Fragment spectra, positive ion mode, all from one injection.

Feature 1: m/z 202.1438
strong (>30%): 86.0969 [C5H12N+] 99.0444 [C5H7O2+] 102.0916 [C5H12NO+] 132.1018 [C6H14NO2+] 202.1435 [C10H20NO3+ (precursor)]
medium (5-30%): 86.0606 [C4H8NO+] 88.0397 [C3H6NO2+] 112.0758 [C6H10NO+] 126.0452 140.0722 142.0862 [C7H12NO2+] 144.1018 [C7H14NO2+] 156.1381 [C9H18NO+] 171.0627
Annotation: Likely formula C10H19NO3 ([M+H]+, ion C10H20NO3+). Retention time: 35 s.

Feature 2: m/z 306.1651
strong (>30%): 86.0969 [C5H12N+] 102.0553 [C4H8NO2+] 129.0658 [C5H9N2O2+] 132.1019 [C6H14NO2+] 147.0762 [C5H11N2O3+] 175.0712 [C6H11N2O4+] 219.1337 [C9H19N2O4+]
medium (5-30%): 84.0448 [C4H6NO+] 173.1308 183.1153 192.0793 [C11H12O3+•] 201.1233 [C9H17N2O3+] 229.1217 288.1545 [C12H22N3O5+]
Annotation: Likely formula C12H23N3O6 ([M+H]+, ion C12H24N3O6+). Class: Polypeptides. Retention time: 37 s.
Ranked candidates for C12H23N3O6 [M+H]+: Ser-Ser-Leu, CC(C)CC(NC(=O)C(CO)NC(=O)C(N)CO)C(=O)O 0.49; Ser-Ser-Ile, CCC(C)C(NC(=O)C(CO)NC(=O)C(N)CO)C(=O)O 0.10; none of these 0.41

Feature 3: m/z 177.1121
strong (>30%): 97.0652 [C6H9O+] 141.0909 [C8H13O2+]
medium (5-30%): 81.0704 [C6H9+] 89.0602 [C4H9O2+] 95.0859 [C7H11+] 98.0685 119.0493 123.0806 [C8H11O+] 128.9507 135.9453 142.0943 146.9612
weak (<5%): 139.0726 153.9559
Annotation: Likely formula C8H16O4 ([M+H]+, ion C8H17O4+). Retention time: 43 s.
Ranked candidates for C8H16O4 [M+H]+: CC(O)C1(O)CCC(O)OC1C (in silico) 0.18; 2,3-Dihydropyrenophorolic acid, CC(O)CCC(O)CCC(=O)O 0.04; none of these 0.78

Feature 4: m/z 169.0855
strong (>30%): 81.0704 [C6H9+] 95.0496 [C6H7O+] 95.0859 [C7H11+] 97.0652 [C6H9O+] 109.0650 [C7H9O+] 111.0443 [C6H7O2+] 123.0443 [C7H7O2+] 123.0805 [C8H11O+] 124.0759 125.0598 [C7H9O2+] 141.0545 [C7H9O3+] 141.0909 [C8H13O2+] 151.0752 [C9H11O2+] 169.0858 [C9H13O3+ (precursor)]
Annotation: Composition C9H13O3+; not identified further. Retention time: 45 s.

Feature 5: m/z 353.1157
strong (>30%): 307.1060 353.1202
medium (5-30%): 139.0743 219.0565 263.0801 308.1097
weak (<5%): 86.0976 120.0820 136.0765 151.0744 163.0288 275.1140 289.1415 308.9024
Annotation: Unassigned. Retention time: 48 s.

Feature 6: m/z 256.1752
strong (>30%): 89.0601 [C4H9O2+ (piece *CCOCCO)] 133.0858 239.1485 [C10H23O6+]
medium (5-30%): 134.0892 151.0963 [C6H15O4+ (piece *OCCOCCOCCO)] 177.1118 [C8H17O4+ (piece *CCOCCOCCOCCO)] 240.1520
weak (<5%): 90.0634 107.0706 195.1225 [C8H19O5+ (piece *OCCOCCOCCOCCO)]
Annotation: pentaethylene glycol, OCCOCCOCCOCCOCCO; C10H22O6, [M+NH4]+. No standard was run. Class: Organooxygen compounds. Retention time: 49 s.
Ranked candidates for C10H22O6 [M+NH4]+: pentaethylene glycol, OCCOCCOCCOCCOCCO 0.91; none of these 0.09

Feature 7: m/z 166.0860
strong (>30%): 120.0808 [C8H10N+]
medium (5-30%): 84.9601 109.0649 121.0841 166.0858 [C9H12NO2+ (precursor)]
weak (<5%): 93.0702 [C7H9+] 103.0545 [C8H7+] 107.0493 [C7H7O+] 107.0857 121.0650 123.0443 125.0598 131.0491 [C9H7O+] 149.0596 [C9H9O2+]
Annotation: Formula C9H11NO2, ion [M+H]+. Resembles Phenylalanine (NC(Cc1ccccc1)C(=O)O) but not peak for peak; possibly an isomer. Retention time: 49 s.

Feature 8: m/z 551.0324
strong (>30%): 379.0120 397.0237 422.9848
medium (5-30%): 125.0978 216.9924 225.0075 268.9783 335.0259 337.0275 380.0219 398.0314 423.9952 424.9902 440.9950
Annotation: Not annotated. Retention time: 55 s.

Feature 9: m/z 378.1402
strong (>30%): 140.0467 [C7H8O3+•] 155.0701 [C8H11O3+] 199.0599 [C9H11O5+]
medium (5-30%): 85.0289 [C4H5O2+] 95.0495 [C6H7O+] 123.0441 [C7H7O2+] 125.0963 [C8H13O+] 156.0735 181.0493 [C9H9O4+] 200.0630 216.9902 217.9940
weak (<5%): 97.0297 180.0888
Annotation: Glucosyringic acid, COc1cc(C(=O)O)cc(OC)c1OC1OC(CO)C(O)C(O)C1O or a close isomer (C15H20O10, [M+NH4]+). Class: Tannins. Retention time: 61 s.
Ranked candidates for C15H20O10 [M+NH4]+: Glucosyringic acid, COc1cc(C(=O)O)cc(OC)c1OC1OC(CO)C(O)C(O)C1O 0.40; Benzoic acid + 1O, 2MeO, O-Hex, COc1cc(C(=O)OC2OC(CO)C(O)C(O)C2O)cc(OC)c1O 0.12; none of these 0.48

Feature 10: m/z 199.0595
strong (>30%): 95.0495 [C6H7O+] 140.0467 [C7H8O3+•]
medium (5-30%): 109.0652 123.0441 [C7H7O2+] 128.9507 135.0806 141.0519 153.0910 155.0701 [C8H11O3+] 181.0495 [C9H9O4+] 181.0879
weak (<5%): 99.0444 146.9613 164.0700
Annotation: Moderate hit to Syringic acid, COc1cc(C(=O)O)cc(OC)c1O; C9H10O5 as [M+H]+. The formula is firmer than the structure. Co-elutes with scan 9, which gives this ion as a fragment: possibly formed in the source. Retention time: 62 s.

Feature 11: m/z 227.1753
strong (>30%): 114.0915 [C6H12NO+]
medium (5-30%): 84.0449 [C4H6NO+] 115.0948 116.0707 [C5H10NO2+] 118.0863 [C5H12NO2+] 183.1127 [C9H15N2O2+]
weak (<5%): 86.0969 138.0911
Annotation: Composition C12H23N2O2+; not identified further. Retention time: 62 s.

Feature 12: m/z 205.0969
strong (>30%): 146.0599 [C9H8NO+] 188.0704 [C11H10NO2+]
medium (5-30%): 118.0652 [C8H8N+] 144.0807 [C10H10N+] 147.0633 159.0914 [C10H11N2+] 189.0737
weak (<5%): 132.0808 [C9H10N+] 170.0598 [C11H8NO+]
Annotation: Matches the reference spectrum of Tryptophan. Formula C11H12N2O2, ion [M+H]+, structure [nH]1cc(CC(N)C(=O)O)c2ccccc12. The spectrum does not separate it from O=C(O)CNCc1c[nH]c2ccccc12. Retention time: 63 s.

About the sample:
Source given for the study: environmental samples
Instrument: Q Exactive
Setting: roommates apartment
Extract: 50% ethanol swab
Material: surface swab
Project: MS Human Habitat Group 4
Tags: Room, floor, furniture, environment
MassIVE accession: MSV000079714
